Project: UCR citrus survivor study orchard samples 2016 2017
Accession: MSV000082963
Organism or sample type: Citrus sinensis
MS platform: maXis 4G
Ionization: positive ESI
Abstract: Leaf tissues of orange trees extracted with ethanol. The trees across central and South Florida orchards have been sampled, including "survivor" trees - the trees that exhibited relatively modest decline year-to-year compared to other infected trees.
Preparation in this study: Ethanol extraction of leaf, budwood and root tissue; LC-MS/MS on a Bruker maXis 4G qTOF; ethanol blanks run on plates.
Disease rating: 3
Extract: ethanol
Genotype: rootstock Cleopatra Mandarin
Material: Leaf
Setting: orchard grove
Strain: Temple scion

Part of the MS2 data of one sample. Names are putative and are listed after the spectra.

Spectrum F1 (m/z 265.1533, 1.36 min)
strong (>30%): 177.053 [C10H9O3+ feruloyl acylium] 265.153 [C14H21N2O3+ (precursor)]
medium (5-30%): 117.032 145.028 [C9H5O2+] 149.059 [C9H9O2+] 178.057 248.128 [C14H18NO3+ (loss of NH3)]
weak (<5%): 89.105 115.083 146.027 247.086 249.119
Spectrum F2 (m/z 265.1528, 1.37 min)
strong (>30%): 177.053 [C10H9O3+ feruloyl acylium] 265.152 [C14H21N2O3+ (precursor)]
medium (5-30%): 145.027 [C9H5O2+] 178.055
weak (<5%): 89.107 [C4H13N2+] 117.032 [C8H5O+] 146.033 222.074 248.126 [C14H18NO3+ (loss of NH3)]
Spectrum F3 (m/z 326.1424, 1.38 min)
strong (>30%): 85.027 105.017 [C3H5O4+] 127.037 145.048 [C6H9O4+] 162.053 231.048 [C9H11O7+ (loss of C3H13NO2)] 249.060 [C9H13O8+ (loss of C3H11NO)]
medium (5-30%): 87.009 [C3H3O3+] 97.027 [C5H5O2+] 99.041 109.028 [C6H5O2+] 117.088 146.051 159.029 [C6H7O5+] 163.052 195.066 [C10H11O4+] 241.045 259.092 275.089 291.101 311.111 326.144 [C12H24NO9+ (precursor)]
Spectrum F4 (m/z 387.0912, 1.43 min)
strong (>30%): 177.054 [C10H9O3+]
medium (5-30%): 145.028 [C9H5O2+] 178.058
weak (<5%): 103.039 117.034 127.042 146.032 149.060 165.054 189.031 203.068 207.065 231.050 249.073 353.087 385.156
Spectrum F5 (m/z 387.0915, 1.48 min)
strong (>30%): 177.053 [C10H9O3+]
medium (5-30%): 107.048 [C7H7O+] 117.031 145.027 [C9H5O2+] 178.057 209.080 [C11H13O4+] 385.113
weak (<5%): 97.028 108.053 113.021 146.028 149.058 251.089
Spectrum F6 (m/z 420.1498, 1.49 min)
strong (>30%): 107.048 [C7H7O+] 209.080 [C11H13O4+] 227.091 [C11H15O5+]
medium (5-30%): 127.039 [C6H7O3+] 139.072 141.018 [C6H5O4+] 151.076 [C9H11O2+] 153.053 [C8H9O3+] 171.066 [C8H11O4+] 177.055 [C10H9O3+] 179.112 203.108 [C13H15O2+] 210.081 228.091 239.133 257.136 [C13H21O5+] 334.077 [C12H16NO10+ (loss of C5H10O)] 359.129 385.113 [C17H21O10+ (loss of H2O + NH3)] 418.187 420.152 [C17H26NO11+ (precursor)]
weak (<5%): 227.123
Spectrum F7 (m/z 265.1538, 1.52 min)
strong (>30%): 177.054 [C10H9O3+ feruloyl acylium] 265.154 [C14H21N2O3+ (precursor)]
medium (5-30%): 145.027 [C9H5O2+] 178.057
weak (<5%): 89.107 [C4H13N2+] 117.033 [C8H5O+] 149.059 [C9H9O2+] 248.130 [C14H18NO3+ (loss of NH3)]
Spectrum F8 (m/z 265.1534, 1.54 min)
strong (>30%): 177.053 [C10H9O3+ feruloyl acylium] 265.153 [C14H21N2O3+ (precursor)]
medium (5-30%): 145.027 [C9H5O2+] 178.058 248.127 [C14H18NO3+ (loss of NH3)]
weak (<5%): 89.107 [C4H13N2+] 115.087 [C5H11N2O+] 117.032 [C8H5O+] 149.059 [C9H9O2+]
Spectrum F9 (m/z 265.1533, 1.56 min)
strong (>30%): 177.054 [C10H9O3+ (loss of C4H12N2)] 265.153 [C14H21N2O3+ (precursor)]
medium (5-30%): 145.028 [C9H5O2+] 178.055 248.126 [C14H18NO3+ (loss of NH3)]
weak (<5%): 106.034 115.034 117.031 [C3H5N2O3+] 134.036 149.059 [C9H9O2+] 200.058 245.083 246.069 252.068
Spectrum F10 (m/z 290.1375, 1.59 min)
strong (>30%): 230.116 [C14H16NO2+ (loss of C2H4O2)] 290.137 [C16H20NO4+ (precursor)]
medium (5-30%): 144.079 172.073 200.069 [C12H10NO2+ (loss of C4H10O2)] 202.086 [C12H12NO2+ (loss of C4H8O2)] 231.118 244.136 272.127 [C16H18NO3+ (loss of H2O)] 285.011
weak (<5%): 150.991 173.082 [C8H13O4+] 201.075 203.089 214.086 [C13H12NO2+ (loss of C3H8O2)] 216.101 [C13H14NO2+ (loss of C3H6O2)] 222.086 224.994 248.992 254.118 [C16H16NO2+ (loss of 2 H2O)] 260.128 [C15H18NO3+ (loss of CH2O)] 266.998
Spectrum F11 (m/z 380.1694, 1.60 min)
strong (>30%): 218.117 [C13H16NO2+] 380.169
medium (5-30%): 105.033 [C7H5O+] 174.088 200.105
weak (<5%): 127.037 147.045 159.070 173.076 175.094 186.088 202.088 203.177 219.117 228.102 [C14H14NO2+] 233.026 260.125 284.122 336.141 [C17H22NO6+ (loss of C2H4O)] 337.050 373.040 378.051
Spectrum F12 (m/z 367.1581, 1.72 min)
strong (>30%): 145.048 [C6H9O4+] 245.100 [C11H17O6+] 263.111 [C11H19O7+]
medium (5-30%): 83.048 [C5H7O+] 85.027 [C4H5O2+] 97.027 [C5H5O2+] 101.058 [C5H9O2+] 119.069 [C5H11O3+] 127.038 [C6H7O3+] 187.058 209.078 227.088 246.105 367.153
weak (<5%): 109.028 146.050 151.112 264.114 325.058
Spectrum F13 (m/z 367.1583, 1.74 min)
strong (>30%): 245.100 [C11H17O6+]
medium (5-30%): 83.048 [C5H7O+] 101.058 109.027 [C6H5O2+] 119.070 [C5H11O3+] 127.038 [C6H7O3+] 145.049 [C6H9O4+] 177.056 [C10H9O3+] 227.093 263.111 [C11H19O7+]
weak (<5%): 85.028 [C4H5O2+] 153.126 171.134 187.056 187.112 196.062 196.091 205.071 209.079 231.048 246.115 308.082
Spectrum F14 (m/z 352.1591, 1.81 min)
strong (>30%): 105.017 [C3H5O4+] 145.048 231.049 249.060 [C9H13O8+]
medium (5-30%): 85.028 [C4H5O2+] 86.096 87.006 97.027 [C5H5O2+] 127.036 159.028 [C6H7O5+] 177.042 189.034 230.062 250.063 277.090 [C11H17O8+ (loss of C3H9NO)] 284.096 [C9H18NO9+ (loss of C5H8)] 320.066 352.161 [C14H26NO9+ (precursor)]
weak (<5%): 81.037 128.043 163.039 [C9H7O3+] 273.110
Spectrum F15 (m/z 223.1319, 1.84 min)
strong (>30%): 149.058 [C9H9O2+ (loss of C4H10O)] 167.070 [C9H11O3+ (loss of C4H8)] 205.118 223.131 [C13H19O3+ (precursor)]
medium (5-30%): 85.029 [C4H5O2+] 93.068 95.047 109.100 [C8H13+] 113.021 119.083 121.064 [C8H9O+] 121.099 123.043 [C7H7O2+] 129.071 [C10H9+ (loss of C3H10O3)] 131.083 159.078 159.116 [C12H15+ (loss of CH2O2 + H2O)] 163.075 [C10H11O2+ (loss of C3H8O)] 163.110 168.072 187.111 [C13H15O+ (loss of 2 H2O)] 206.126
Spectrum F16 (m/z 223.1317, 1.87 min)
strong (>30%): 149.058 167.069 [C9H11O3+ (loss of C4H8)] 205.121 [C13H17O2+ (loss of H2O)] 223.132 [C13H19O3+ (precursor)]
medium (5-30%): 81.068 [C6H9+] 95.084 [C7H11+] 97.063 109.100 [C8H13+] 113.021 119.084 [C9H11+] 121.062 123.045 [C7H7O2+] 133.062 137.057 145.100 [C11H13+ (loss of C2H6O3)] 150.062 151.076 [C9H11O2+ (loss of C4H8O)] 159.116 [C12H15+ (loss of CH2O2 + H2O)] 168.074 179.103 187.108 206.123
Spectrum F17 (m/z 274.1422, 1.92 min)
strong (>30%): 202.086 [C12H12NO2+ (loss of C4H8O)] 274.142 [C16H20NO3+ (precursor)]
medium (5-30%): 144.079 [C10H10N+] 172.074 226.084 [C14H12NO2+ (loss of C2H8O)] 256.132 [C16H18NO2+ (loss of H2O)]
weak (<5%): 176.066 186.051 200.069 203.089 216.100 [C13H14NO2+ (loss of C3H6O)] 224.107 [C15H14NO+ (loss of CH6O2)] 225.109 227.088 241.109 257.134
Spectrum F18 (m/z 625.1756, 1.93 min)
strong (>30%): 355.080 [C19H15O7+] 409.089 607.164 [C28H31O15+ (loss of H2O)] 625.175 [C28H33O16+ (precursor)]
medium (5-30%): 325.069 [C18H13O6+] 337.068 [C19H13O6+] 356.084 367.079 [C20H15O7+] 379.081 385.091 [C20H17O8+] 421.091 433.093 439.101 451.102 457.111 [C23H21O10+] 469.110 487.121 [C24H23O11+] 505.130 [C24H25O12+] 529.132 [C26H25O12+ (loss of C2H8O4)] 571.145 [C28H27O13+ (loss of 3 H2O)] 589.154 [C28H29O14+ (loss of 2 H2O)] 608.168
Spectrum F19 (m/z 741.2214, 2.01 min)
strong (>30%): 271.058 [C15H11O5+] 433.112 [C21H21O10+] 741.228 [C33H41O19+ (precursor)]
medium (5-30%): 105.016 145.048 249.060 [C9H13O8+] 252.086 272.064 315.097 357.113 [C23H17O4+] 387.198 [C19H31O8+] 389.130 403.199 407.143 [C31H19O+] 408.138 409.104 409.180 411.200 [C21H31O8+] 434.114 575.141 595.163 [C27H31O15+] 739.296
Spectrum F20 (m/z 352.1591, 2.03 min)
strong (>30%): 105.017 [C3H5O4+] 127.039 [C6H7O3+] 145.048 195.101 [C11H15O3+] 231.049 249.060 [C9H13O8+] 352.157 [C14H26NO9+ (precursor)]
medium (5-30%): 85.028 [C4H5O2+] 86.095 109.026 130.084 147.029 [C5H7O5+] 153.091 [C9H13O2+] 159.027 177.090 [C11H13O2+] 189.031 207.068 232.050 266.080 287.116 299.109 305.085
Spectrum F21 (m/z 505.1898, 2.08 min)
strong (>30%): 175.036 207.064 [C11H11O4+]
medium (5-30%): 147.043 [C9H7O2+] 179.072 207.035 208.067 260.125 326.134 369.119 [C17H21O9+] 488.195 502.186 503.210
weak (<5%): 145.050 161.099 177.054 183.075 197.079 225.125 259.084 344.150 351.102 389.137
Spectrum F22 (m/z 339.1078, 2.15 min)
strong (>30%): 91.053 [C7H7+] 127.038 [C6H7O3+]
medium (5-30%): 81.033 [C5H5O+] 85.029 [C4H5O2+] 99.043 [C5H7O2+] 109.027 [C6H5O2+] 126.090 166.048 173.056 177.055 [C10H9O3+] 185.096 [C13H13O+] 186.055 191.064 217.084 [C13H13O3+] 231.049 [C9H11O7+] 232.053 233.070 303.095 315.109 316.898 337.103 337.155
Spectrum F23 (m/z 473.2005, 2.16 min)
strong (>30%): 123.115 207.136 [C13H19O2+] 225.148 [C13H21O3+]
medium (5-30%): 85.028 [C4H5O2+] 105.018 [C3H5O4+] 127.038 [C6H7O3+] 145.047 147.115 149.096 [C10H13O+] 189.126 [C13H17O+] 208.139 226.152 231.047 471.189 473.199 [C22H33O11+ (precursor)]
weak (<5%): 124.119 159.027 165.128 [C11H17O+] 167.108 [C10H15O2+] 190.129 249.062 [C9H13O8+] 471.142
Spectrum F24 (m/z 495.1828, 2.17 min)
strong (>30%): 289.052 [C9H14NaO9+] 495.183 [C22H32NaO11+ (precursor)]
medium (5-30%): 147.114 207.136 [C11H20NaO2+] 229.119 [C13H18NaO2+] 287.038 311.149 [C16H23O6+]
weak (<5%): 121.099 149.094 [C8H14NaO+] 167.105 189.126 208.139 209.145 225.148 [C13H21O3+] 245.063 [C8H14NaO7+] 271.042 290.053 323.117 365.123 451.192 [C21H32NaO9+ (loss of CO2)] 492.174 493.186
Spectrum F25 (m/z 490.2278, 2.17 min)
strong (>30%): 147.116 [C11H15+] 189.127 [C13H17O+] 207.136 [C13H19O2+] 225.148 [C13H21O3+]
medium (5-30%): 85.027 [C4H5O2+] 119.085 [C9H11+] 123.081 [C8H11O+] 123.116 [C9H15+] 145.100 148.120 151.075 [C9H11O2+] 163.110 [C11H15O+] 177.053 190.130 207.067 208.139 289.049 305.108 [C9H21O11+] 487.214
weak (<5%): 109.066 [C7H9O+] 145.049 [C6H9O4+] 165.126 [C11H17O+]

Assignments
F1 (265.1533): Level 2: Feruloylputrescine | C14H20N2O3 | [M+H]+ | C(=O)(C=Cc1ccc(O)c(OC)c1)NCCCCN
F2 (265.1528): Feruloylputrescine, C14H20N2O3, [M+H]+, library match (level 2). SMILES N(CCCCN)C(=O)C=Cc1ccc(O)c(OC)c1
F3 (326.1424): C12H24NO9+; most likely C12H20O9 as [M+NH4]+. No structure assigned. Likely class: Organooxygen compounds. Estimated probability 0.96.
Chance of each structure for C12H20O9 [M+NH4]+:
  CC(C)OC1OC(COC(=O)CC(=O)O)C(O)C(O)C1O (in silico), p=0.09
  CCCOC1OC(COC(=O)CC(=O)O)C(O)C(O)C1O (in silico), p=0.05
  other, p=0.86
F4 (387.0912): C16H19O11+; most likely C16H18O11 as [M+H]+. No structure assigned. Estimated probability 0.95.
Chance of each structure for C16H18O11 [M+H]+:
  O-Feruloylgalactaric acid, COc1cc(C=CC(=O)OC(C(=O)O)C(O)C(O)C(O)C(=O)O)ccc1O, p=0.30
  other, p=0.70
F5 (387.0915): C16H19O11+; most likely C16H18O11 as [M+H]+. No structure assigned.
Chance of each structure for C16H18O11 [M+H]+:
  O-Feruloylgalactaric acid, COc1cc(C=CC(=O)OC(C(=O)O)C(O)C(O)C(O)C(=O)O)ccc1O, p=0.30
  other, p=0.70
F6 (420.1498): C17H26NO11+; most likely C17H22O11 as [M+NH4]+. No structure assigned.
F7 (265.1538): [M+H]+ of Feruloylputrescine (C14H20N2O3); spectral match. COc1cc(C=CC(=O)NCCCCN)ccc1O. Class: Phenylpropanoids and polyketides > Cinnamic acids and derivatives.
F8 (265.1534): [M+H]+, C14H20N2O3, COc1cc(C=CC(=O)NCCCCN)ccc1O, Feruloylputrescine [level 2]
F9 (265.1533): Level 3: C14H20N2O3 | [M+H]+ | Feruloylputrescine or isomer | COc1cc(C=CC(=O)NCCCCN)ccc1O. Class: Phenylpropanoids and polyketides > Cinnamic acids and derivatives.
F10 (290.1375): Ion formula C16H20NO4+; adduct and structure open. Likely class: Quinolines and derivatives. Estimated probability 1.00.
F11 (380.1694): C19H26NO7+; most likely C19H25NO7 as [M+H]+. No structure assigned.
F12 (367.1581): C15H27O10+; most likely C15H26O10 as [M+H]+. No structure assigned.
F13 (367.1583): C15H27O10+; most likely C15H26O10 as [M+H]+. No structure assigned. Likely class: Saccharolipids. Estimated probability 0.93.
F14 (352.1591): Ion formula C14H26NO9+; adduct and structure open. Estimated probability 0.99.
F15 (223.1319): Ion formula C13H19O3+; adduct and structure open. Estimated probability 1.00.
F16 (223.1317): Ion formula C13H19O3+; adduct and structure open. Estimated probability 1.00.
F17 (274.1422): C16H20NO3+; most likely C16H19NO3 as [M+H]+. No structure assigned. Likely class: Quinolines and derivatives.
Chance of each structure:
  COc1c(CC2OC2(C)C)c(=O)n(C)c2ccccc12 as [M+H]+, p=0.14
  Edulinine, COc1c(CC(O)C(C)(C)O)c(=O)n(C)c2ccccc12 as [M+H-H2O]+, p=0.11
  Orijanone, COc1c(CC(=O)C(C)C)c(=O)n(C)c2ccccc12 as [M+H]+, p=0.11
  COc1c2c(nc3c(C)cccc13)OC(C(C)(C)O)C2 as [M+H]+ (in silico), p=0.06
  other, p=0.58
F18 (625.1756): Ion formula C28H33O16+; adduct and structure open.
F19 (741.2214): C33H41O19+; most likely C33H40O19 as [M+H]+. No structure assigned. Estimated probability 0.92.
Chance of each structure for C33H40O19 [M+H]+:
  CC1OC(OC2C(Oc3cc(O)c4c(=O)cc(-c5ccc(OC6OC(CO)C(O)C(O)C6O)cc5)oc4c3)OC(CO)C(O)C2O)C(O)C(O)C1O, p=0.05
  Apigenin 7-O-(2G-rhamnosyl)gentiobioside, CC1OC(OC2C(Oc3cc(O)c4c(=O)cc(-c5ccc(O)cc5)oc4c3)OC(COC3OC(CO)C(O)C(O)C3O)C(O)C2O)C(O)C(O)C1O, p=0.04
  CC1OC(OC2C(OC3C(CO)OC(Oc4cc(O)c5c(=O)c(-c6ccc(O)cc6)coc5c4)C(O)C3O)OC(CO)C(O)C2O)C(O)C(O)C1O, p=0.04
  other, p=0.87
F20 (352.1591): C14H26NO9+; most likely C14H22O9 as [M+NH4]+. No structure assigned.
Chance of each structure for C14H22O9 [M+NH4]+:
  CC(C)=CCOC1OC(COC(=O)CC(=O)O)C(O)C(O)C1O (in silico), p=0.08
  C=CC(C)(C)OC1OC(COC(=O)CC(=O)O)C(O)C(O)C1O (in silico), p=0.03
  other, p=0.89
F21 (505.1898): C22H33O13+; most likely C22H32O13 as [M+H]+. No structure assigned. Likely class: Fatty Acyls.
Chance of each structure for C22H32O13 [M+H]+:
  COc1cc(C=CC(=O)OCC2OC(OCC(O)C(C)(O)CO)C(O)C(O)C2O)cc(OC)c1O, p=0.25
  COc1cc(C=CC(=O)OCC2OC(OCC(C)(O)C(O)CO)C(O)C(O)C2O)cc(OC)c1O, p=0.10
  other, p=0.65
F22 (339.1078): Ion formula C16H19O8+; adduct and structure open. Estimated probability 0.95.
Chance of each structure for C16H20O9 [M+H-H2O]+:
  O=C(O)CC(=O)OCC1OC(OCc2ccccc2)C(O)C(O)C1O, p=0.30
  other, p=0.70
F23 (473.2005): C22H33O11+; most likely C22H32O11 as [M+H]+. No structure assigned. Estimated probability 0.95.
F24 (495.1828): C22H32NaO11+; most likely C22H32O11 as [M+Na]+. No structure assigned. Estimated probability 0.96.
F25 (490.2278): C22H36NO11+; most likely C22H32O11 as [M+NH4]+. No structure assigned. Estimated probability 0.98.
